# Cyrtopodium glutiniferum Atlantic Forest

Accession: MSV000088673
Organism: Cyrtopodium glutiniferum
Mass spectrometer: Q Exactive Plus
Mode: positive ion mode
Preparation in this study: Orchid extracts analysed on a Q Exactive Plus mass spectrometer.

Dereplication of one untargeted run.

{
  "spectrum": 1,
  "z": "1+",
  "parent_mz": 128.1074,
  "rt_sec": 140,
  "peaks": [[53.0031, 6, "C3HO+"], [55.0188, 1], [55.0551, 2], [60.0453, 34, "C2H6NO+"], [67.0551, 3], [69.0707, 100, "C5H9+"], [70.0740, 9], [72.0452, 43, "C3H6NO+"], [73.0486, 3], [82.0658, 12, "C5H8N+"], [83.0500, 4], [83.0695, 1], [84.0817, 4, "C5H10N+"], [86.0972, 100, "C5H12N+"], [87.1004, 10], [100.0763, 4], [110.0608, 5], [128.1075, 84, "C7H14NO+ precursor"]]
}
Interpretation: Composition C7H14NO+; not identified further. Confidence 1.00.

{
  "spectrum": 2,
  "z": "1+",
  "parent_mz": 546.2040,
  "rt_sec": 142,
  "peaks": [[61.0291, 5, "C2H5O2+"], [69.0345, 24, "C4H5O+"], [70.0658, 13], [72.0817, 4], [81.0342, 13, "C5H5O+"], [84.0815, 7], [85.0292, 52, "C4H5O2+"], [85.9327, 3], [86.0969, 4], [91.0397, 4, "C3H7O3+"], [97.0290, 22, "C5H5O2+"], [99.0445, 13, "C5H7O2+"], [108.9038, 3], [109.0290, 34, "C6H5O2+"], [110.0716, 4], [120.0811, 3], [127.0394, 49, "C6H7O3+"], [129.1024, 3], [145.0501, 21, "C6H9O4+"], [153.0200, 3], [154.0864, 4], [163.0605, 38, "C6H11O5+"], [163.8244, 3], [166.0860, 3], [187.0607, 100, "C8H11O5+"], [188.0634, 4], [205.0711, 86, "C8H13O6+"], [213.1244, 14], [233.2931, 3], [294.8334, 3], [349.1142, 12, "C14H21O10+"]]
}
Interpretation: Likely formula C20H32O16 ([M+NH4]+, ion C20H36NO16+). Confidence 0.93.

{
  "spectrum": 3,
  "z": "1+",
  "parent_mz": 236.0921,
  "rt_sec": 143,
  "peaks": [[84.0815, 25, "C5H10N+"], [85.0848, 1], [94.0658, 4], [107.0497, 100, "C7H7O+"], [108.0531, 9], [118.0657, 2], [120.0450, 1], [130.0868, 99], [131.0903, 8], [136.0760, 8, "C8H10NO+"], [146.0604, 7, "C9H8NO+"], [149.0712, 2], [150.0551, 2], [153.0410, 1], [158.0604, 1], [164.0707, 1], [172.0761, 2], [174.0553, 6, "C10H8NO2+"], [176.1190, 3], [177.1024, 2], [192.0660, 6, "C10H10NO3+"], [200.0712, 6, "C12H10NO2+"], [201.0742, 1], [202.0508, 2], [218.0817, 5, "C12H12NO3+"], [220.0612, 2], [236.0901, 2, "C12H14NO4+ precursor"]]
}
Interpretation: Composition C12H14NO4+; not identified further. Confidence 0.98.

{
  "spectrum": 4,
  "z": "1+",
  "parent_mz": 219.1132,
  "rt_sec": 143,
  "peaks": [[60.0453, 9, "C2H6NO+"], [70.0659, 4, "C4H8N+"], [71.0863, 2], [73.0656, 10, "C4H9O+"], [81.0343, 4, "C5H5O+"], [84.0451, 3], [86.0608, 3], [86.0971, 10], [90.0557, 6, "C3H8NO2+"], [94.0657, 4, "C6H8N+"], [95.0610, 15, "C5H7N2+"], [104.0502, 3], [105.0709, 4], [107.0498, 70, "C7H7O+"], [108.0531, 7], [113.0715, 100, "C5H9N2O+"], [114.0750, 6], [121.0652, 4], [124.0398, 8, "C6H6NO2+"], [127.0505, 2], [130.0500, 3], [131.0709, 11], [132.1024, 8], [146.0604, 18, "C9H8NO+"], [148.0609, 6], [150.0554, 4], [173.1290, 6], [174.0553, 10, "C10H8NO2+"], [184.0980, 3], [201.0749, 4], [202.0871, 2], [202.1069, 3], [202.1442, 6], [203.1438, 8], [205.1590, 5], [219.1136, 23, "C12H15N2O2+ precursor"]]
}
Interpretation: Likely formula C12H14N2O2 ([M+H]+, ion C12H15N2O2+). Confidence 0.87.

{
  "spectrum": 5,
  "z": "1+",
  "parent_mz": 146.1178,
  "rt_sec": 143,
  "peaks": [[55.0550, 2], [60.0453, 26, "C2H6NO+"], [65.9379, 2], [69.0708, 64, "C5H9+"], [72.0452, 55, "C3H6NO+"], [73.0484, 2], [74.0245, 3], [80.0503, 2], [81.0342, 9], [82.0658, 7, "C5H8N+"], [83.0497, 8, "C5H7O+"], [84.0450, 4, "C4H6NO+"], [86.0972, 100, "C5H12N+"], [87.0813, 3], [87.1003, 9], [100.0764, 10, "C5H10NO+"], [104.1074, 10, "C5H14NO+"], [110.0605, 9], [111.0446, 11], [128.0712, 14], [128.1076, 87, "C7H14NO+"], [129.0550, 6], [129.1113, 15], [146.1181, 3, "C7H16NO2+ precursor"]]
}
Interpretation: Composition C7H16NO2+; not identified further. Confidence 1.00.

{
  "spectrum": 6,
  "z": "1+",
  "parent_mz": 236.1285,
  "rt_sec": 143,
  "peaks": [[84.0815, 25, "C5H10N+"], [85.0849, 2], [94.0659, 2], [107.0497, 98, "C7H7O+"], [108.0531, 9], [118.0658, 1], [130.0867, 100, "C6H12NO2+"], [131.0902, 9], [136.0760, 4], [146.0605, 4], [150.0554, 1], [174.0555, 2], [176.1193, 1], [177.1031, 1], [192.0662, 3], [200.0713, 1], [202.0513, 1], [218.0817, 1], [220.0612, 1], [236.1287, 6, "C13H18NO3+ precursor"]]
}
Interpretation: Likely formula C13H17NO3 ([M+H]+, ion C13H18NO3+). Confidence 0.98.

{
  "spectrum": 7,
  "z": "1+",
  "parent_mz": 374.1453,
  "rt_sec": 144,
  "peaks": [[67.0550, 1], [69.0343, 5, "C4H5O+"], [70.0658, 3], [72.0814, 1], [81.0343, 5, "C5H5O+"], [84.0814, 3], [85.0292, 6, "C4H5O2+"], [86.0972, 10, "C5H12N+"], [87.1004, 1], [96.0813, 2], [97.0292, 3], [99.0446, 2], [106.0658, 16, "C7H8N+"], [107.0498, 8, "C7H7O+"], [108.0814, 89, "C7H10N+"], [109.0290, 4, "C6H5O2+"], [109.0845, 7], [116.0710, 1], [123.0686, 4], [124.0763, 15, "C7H10NO+"], [127.0396, 5, "C6H7O3+"], [134.0604, 12, "C8H8NO+"], [136.0625, 2], [136.0760, 14, "C8H10NO+"], [152.0710, 64, "C8H10NO2+"], [153.0747, 6], [154.0863, 1], [156.0769, 1], [170.0816, 13, "C8H12NO3+"], [187.0610, 2], [195.1230, 2], [213.1246, 4], [230.0929, 2], [356.1340, 13], [357.1384, 3], [374.1444, 100, "C16H24NO9+ precursor"]]
}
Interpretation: Composition C16H24NO9+; not identified further. Confidence 1.00.

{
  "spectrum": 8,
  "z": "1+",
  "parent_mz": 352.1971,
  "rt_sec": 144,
  "peaks": [[61.0292, 3], [69.0344, 8, "C4H5O+"], [70.0660, 16, "C4H8N+"], [71.0498, 2], [72.0817, 10, "C4H10N+"], [81.0341, 4, "C5H5O+"], [84.0815, 10, "C5H10N+"], [85.0292, 23, "C4H5O2+"], [87.0446, 3], [95.0863, 3], [97.0291, 8, "C5H5O2+"], [100.0761, 3], [107.0498, 10, "C7H7O+"], [109.0290, 3], [109.1017, 2], [112.1127, 33, "C7H14N+"], [113.1161, 4], [116.0709, 3], [120.0662, 3], [127.0397, 6, "C6H7O3+"], [128.0710, 7, "C6H10NO2+"], [130.1232, 68, "C7H16NO+"], [131.1266, 6], [158.0929, 3], [168.0638, 8], [172.1335, 11, "C9H18NO2+"], [175.1194, 6], [190.1443, 100, "C9H20NO3+"], [191.1473, 11], [246.1452, 3], [274.1190, 3], [292.1298, 5], [334.1438, 3], [334.1846, 3], [335.1617, 3], [352.1971, 55, "C15H30NO8+ precursor"]]
}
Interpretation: Composition C15H30NO8+; not identified further. Confidence 0.98.

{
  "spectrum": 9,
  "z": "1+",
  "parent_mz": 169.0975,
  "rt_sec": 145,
  "peaks": [[58.0660, 16, "C3H8N+"], [60.0452, 3], [66.0346, 3], [70.0660, 8, "C4H8N+"], [71.0499, 3], [80.0503, 4], [81.0343, 4], [81.0705, 3], [82.0661, 3], [93.0579, 3], [96.0450, 3], [96.0814, 3], [100.0764, 32, "C5H10NO+"], [108.0688, 5], [109.0291, 4, "C6H5O2+"], [109.0652, 3], [109.0767, 7, "C6H9N2+"], [110.0607, 10, "C6H8NO+"], [111.0447, 3], [121.0765, 24, "C7H9N2+"], [122.0843, 3], [123.0925, 4, "C7H11N2+"], [124.0762, 17, "C7H10NO+"], [125.0715, 14, "C6H9N2O+"], [127.0394, 6], [128.0710, 8, "C6H10NO2+"], [128.9508, 3], [133.0764, 12, "C8H9N2+"], [134.0605, 11, "C8H8NO+"], [142.0499, 4], [142.0867, 4], [146.9617, 4], [151.0870, 100, "C8H11N2O+"], [152.0711, 46, "C8H10NO2+"], [152.0900, 15], [169.0976, 31, "C8H13N2O2+ precursor"]]
}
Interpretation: Composition C8H13N2O2+; not identified further. Confidence 0.99.

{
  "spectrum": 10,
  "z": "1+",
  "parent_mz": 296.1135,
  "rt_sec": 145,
  "peaks": [[70.0660, 13, "C4H8N+"], [84.0816, 8, "C5H10N+"], [87.0446, 4, "C4H7O2+"], [88.0766, 10, "C4H10NO+"], [107.0498, 17, "C7H7O+"], [110.0720, 7], [122.0604, 4, "C7H8NO+"], [124.0759, 4, "C7H10NO+"], [126.0917, 5, "C7H12NO+"], [127.0395, 48, "C6H7O3+"], [128.0427, 4], [137.0602, 8, "C8H9O2+"], [150.0556, 4, "C8H8NO2+"], [152.0711, 12, "C8H10NO2+"], [156.0771, 6], [166.0620, 10], [170.0816, 20, "C8H12NO3+"], [178.0865, 7, "C10H12NO2+"], [184.0195, 10], [189.1234, 4], [190.1265, 5], [192.1020, 4, "C11H14NO2+"], [194.0819, 5, "C10H12NO3+"], [204.0659, 6, "C11H10NO3+"], [207.1501, 9], [208.0978, 4, "C11H14NO3+"], [220.0976, 5, "C12H14NO3+"], [230.0815, 5, "C13H12NO3+"], [232.0954, 5], [236.0920, 7, "C12H14NO4+"], [240.0829, 5], [250.1081, 5, "C13H16NO4+"], [262.1076, 7], [278.1040, 14, "C14H16NO5+"], [279.1371, 7], [296.1136, 100, "C14H18NO6+ precursor"]]
}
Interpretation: Composition C14H18NO6+; not identified further. Confidence 1.00.

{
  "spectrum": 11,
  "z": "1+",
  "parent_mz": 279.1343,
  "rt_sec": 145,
  "peaks": [[57.0708, 12, "C4H9+"], [69.0342, 1], [70.0660, 99, "C4H8N+"], [71.0694, 5], [72.0815, 1], [81.0339, 3], [84.0813, 3], [85.0290, 1], [87.0447, 1], [97.0290, 1], [107.0499, 4, "C7H7O+"], [120.0813, 2], [121.0649, 1], [123.0440, 2], [127.0396, 3], [130.0655, 1], [136.0760, 3], [137.0601, 1], [138.0550, 1], [148.0763, 1], [149.0238, 100, "C8H5O3+"], [150.0275, 7], [154.0868, 2], [157.0973, 1], [158.0600, 2], [163.0868, 3], [167.0344, 3], [177.1024, 1], [190.0861, 3], [205.0861, 1], [234.1119, 1], [261.0866, 3], [261.1253, 1], [279.1345, 43, "C14H19N2O4+ precursor"]]
}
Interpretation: Likely formula C14H18N2O4 ([M+H]+, ion C14H19N2O4+). Confidence 0.95.
Chance of each structure for C14H18N2O4 [M+H]+: prolyltyrosine, O=C(O)C(Cc1ccc(O)cc1)NC(=O)C1CCCN1, p=0.49; O=CN(C1CCCN1)C(Cc1ccc(O)cc1)C(=O)O, p=0.03; not listed, p=0.48

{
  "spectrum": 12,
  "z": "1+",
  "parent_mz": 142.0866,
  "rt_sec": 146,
  "peaks": [[56.0504, 3], [58.0660, 1], [69.0344, 3], [79.0550, 4], [81.0707, 3], [82.0659, 2], [83.0499, 2], [86.0609, 3], [96.0452, 3], [96.0815, 4, "C6H10N+"], [97.0292, 3], [97.0655, 3], [100.0764, 100, "C5H10NO+"], [101.0796, 10], [114.0917, 1], [124.0397, 2], [124.0762, 8, "C7H10NO+"], [125.0239, 8], [125.0601, 4, "C7H9O2+"], [125.0798, 1], [142.0867, 15, "C7H12NO2+ precursor"]]
}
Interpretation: Composition C7H12NO2+; not identified further. Confidence 1.00.

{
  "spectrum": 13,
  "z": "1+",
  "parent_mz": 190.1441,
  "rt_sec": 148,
  "peaks": [[69.0344, 24, "C4H5O+"], [74.0609, 100, "C3H8NO+"], [81.0343, 28, "C5H5O+"], [84.0451, 17, "C4H6NO+"], [84.0815, 14, "C5H10N+"], [85.0292, 29, "C4H5O2+"], [86.0608, 13, "C4H8NO+"], [88.0764, 25, "C4H10NO+"], [90.0558, 30, "C3H8NO2+"], [97.0293, 24, "C5H5O2+"], [98.0607, 12, "C5H8NO+"], [100.0766, 14, "C5H10NO+"], [105.0704, 11, "C8H9+"], [107.0499, 22], [107.0861, 17, "C8H11+"], [116.0712, 21, "C5H10NO2+"], [122.0607, 16], [126.0555, 19], [131.0499, 15], [131.0863, 17], [133.1018, 24], [144.0665, 12], [144.0814, 24], [144.1025, 19, "C7H14NO2+"], [144.1388, 44, "C8H18NO+"], [145.0652, 12], [145.0766, 22], [149.0239, 46], [159.0449, 13], [162.0772, 18], [162.0921, 58], [163.0751, 14], [172.0992, 22], [173.0719, 15], [173.1334, 19], [190.1443, 46, "C9H20NO3+ precursor"]]
}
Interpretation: Likely formula C9H19NO3 ([M+H]+, ion C9H20NO3+). Likely class: Carboxylic acids and derivatives. Confidence 0.98.

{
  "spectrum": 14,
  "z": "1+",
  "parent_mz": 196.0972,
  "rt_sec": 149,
  "peaks": [[91.0550, 3], [94.0662, 1], [95.0501, 1], [98.0610, 1], [99.0559, 4], [107.0499, 1], [108.0451, 2], [109.0292, 1], [109.0652, 2], [110.0608, 2], [110.0721, 2], [111.0447, 1], [118.0657, 9, "C8H8N+"], [123.0445, 1], [124.0400, 3], [136.0763, 3], [137.0601, 3], [137.0712, 1], [146.0604, 100, "C9H8NO+"], [147.0449, 9, "C9H7O2+"], [147.0638, 14], [148.0480, 1], [150.0550, 1], [150.0918, 9, "C9H12NO+"], [151.0394, 1], [151.0760, 4, "C9H11O2+"], [154.0871, 2], [155.0341, 5], [163.0636, 2], [165.0548, 1], [167.0708, 3], [178.0868, 34, "C10H12NO2+"], [179.0688, 3], [179.0921, 5], [180.0653, 2], [196.0972, 12, "C10H14NO3+ precursor"]]
}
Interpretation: Composition C10H14NO3+; not identified further. Confidence 1.00.

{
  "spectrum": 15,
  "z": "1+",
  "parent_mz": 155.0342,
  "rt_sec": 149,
  "peaks": [[53.0395, 4, "C4H5+"], [55.0551, 1], [68.9980, 1], [81.0342, 1], [82.0659, 1], [83.0498, 2], [84.0815, 1], [86.0609, 1], [95.0864, 1], [96.0452, 1], [99.0450, 1], [109.0290, 54, "C6H5O2+"], [110.0323, 6], [110.0608, 1], [110.0719, 2], [110.0972, 1], [111.0446, 2], [114.0557, 2], [128.0713, 1], [137.0242, 1], [137.0714, 1], [138.0553, 2], [138.0917, 4], [155.0343, 100, "C7H7O4+ precursor"]]
}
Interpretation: Likely formula C7H6O4 ([M+H]+, ion C7H7O4+). Confidence 0.96.

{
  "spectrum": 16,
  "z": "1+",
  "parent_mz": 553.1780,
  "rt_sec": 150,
  "peaks": [[64.9358, 3], [69.0345, 23, "C4H5O+"], [70.0661, 5], [81.0342, 43, "C5H5O+"], [85.0292, 62, "C4H5O2+"], [86.0970, 4], [97.0294, 25, "C5H5O2+"], [99.0447, 8, "C5H7O2+"], [109.0290, 43, "C6H5O2+"], [111.0448, 4, "C6H7O2+"], [127.0394, 52, "C6H7O3+"], [139.0382, 4], [142.9627, 4], [145.0501, 7, "C6H9O4+"], [154.0869, 5], [157.7985, 4], [187.0607, 100, "C8H11O5+"], [188.0637, 6], [193.9970, 3], [205.0710, 17, "C8H13O6+"], [234.8721, 4], [271.0820, 4, "C12H15O7+"], [429.1320, 6], [471.1068, 4], [536.1801, 4]]
}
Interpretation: Composition C22H33O16+; not identified further. Confidence 0.97.

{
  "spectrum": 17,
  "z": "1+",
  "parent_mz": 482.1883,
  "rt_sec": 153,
  "peaks": [[55.0187, 3], [57.0343, 2, "C3H5O+"], [61.0293, 6, "C2H5O2+"], [69.0344, 10, "C4H5O+"], [70.0659, 2], [73.0292, 3, "C3H5O2+"], [81.0343, 5, "C5H5O+"], [85.0292, 84, "C4H5O2+"], [86.0325, 5], [87.0447, 3], [91.0397, 6], [95.0496, 1], [97.0291, 21, "C5H5O2+"], [99.0447, 5], [107.0499, 5, "C7H7O+"], [109.0289, 6, "C6H5O2+"], [123.0447, 54, "C7H7O2+"], [124.0478, 3], [127.0396, 25, "C6H7O3+"], [133.0508, 1], [141.0551, 100, "C7H9O3+"], [142.0587, 8], [145.0501, 42, "C6H9O4+"], [146.0533, 3], [163.0605, 13, "C6H11O5+"], [177.0556, 1], [179.0555, 2, "C6H11O6+"], [189.0553, 1], [207.0658, 3, "C11H11O4+"], [231.0663, 1], [249.0765, 2, "C13H13O5+"], [303.1081, 1, "C13H19O8+"], [325.1137, 13, "C12H21O10+"], [326.1160, 2]]
}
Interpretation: Level 3: related to the [M+NH4]+ ion of Orcinol gentiobioside, Cc1cc(O)cc(OC2OC(COC3OC(CO)C(O)C(O)C3O)C(O)C(O)C2O)c1, with +O (+15.9949 Da). Ion C19H32NO13+, neutral C19H28O13. Most simply an extra oxygen (hydroxylated or oxidized form), position undetermined. Treat the relationship as a lead only.

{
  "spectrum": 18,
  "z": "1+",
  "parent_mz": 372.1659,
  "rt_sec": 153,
  "peaks": [[70.0660, 32, "C4H8N+"], [72.0814, 5, "C4H10N+"], [81.0341, 8, "C5H5O+"], [84.0450, 4, "C4H6NO+"], [84.0815, 11, "C5H10N+"], [86.0605, 11, "C4H8NO+"], [86.0971, 4, "C5H12N+"], [87.0446, 10, "C4H7O2+"], [97.0291, 9, "C5H5O2+"], [98.0608, 18, "C5H8NO+"], [104.1075, 4], [107.0498, 100, "C7H7O+"], [108.0532, 10], [109.0289, 5, "C6H5O2+"], [116.0710, 13, "C5H10NO2+"], [121.0649, 3], [126.0553, 3], [127.0394, 10, "C6H7O3+"], [136.0760, 3], [137.0598, 10, "C8H9O2+"], [154.0868, 8, "C8H12NO2+"], [166.0864, 9, "C9H12NO2+"], [182.0814, 9, "C9H12NO3+"], [187.1084, 10], [192.0668, 3], [194.0813, 8, "C10H12NO3+"], [201.0653, 3], [230.1030, 16, "C10H16NO5+"], [231.1057, 3], [248.1137, 68, "C10H18NO6+"], [249.1173, 10], [258.1356, 3], [266.1234, 14], [354.1566, 22, "C17H24NO7+"], [355.1533, 14], [372.1666, 54, "C17H26NO8+ precursor"]]
}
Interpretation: Likely formula C17H25NO8 ([M+H]+, ion C17H26NO8+). Confidence 0.92.
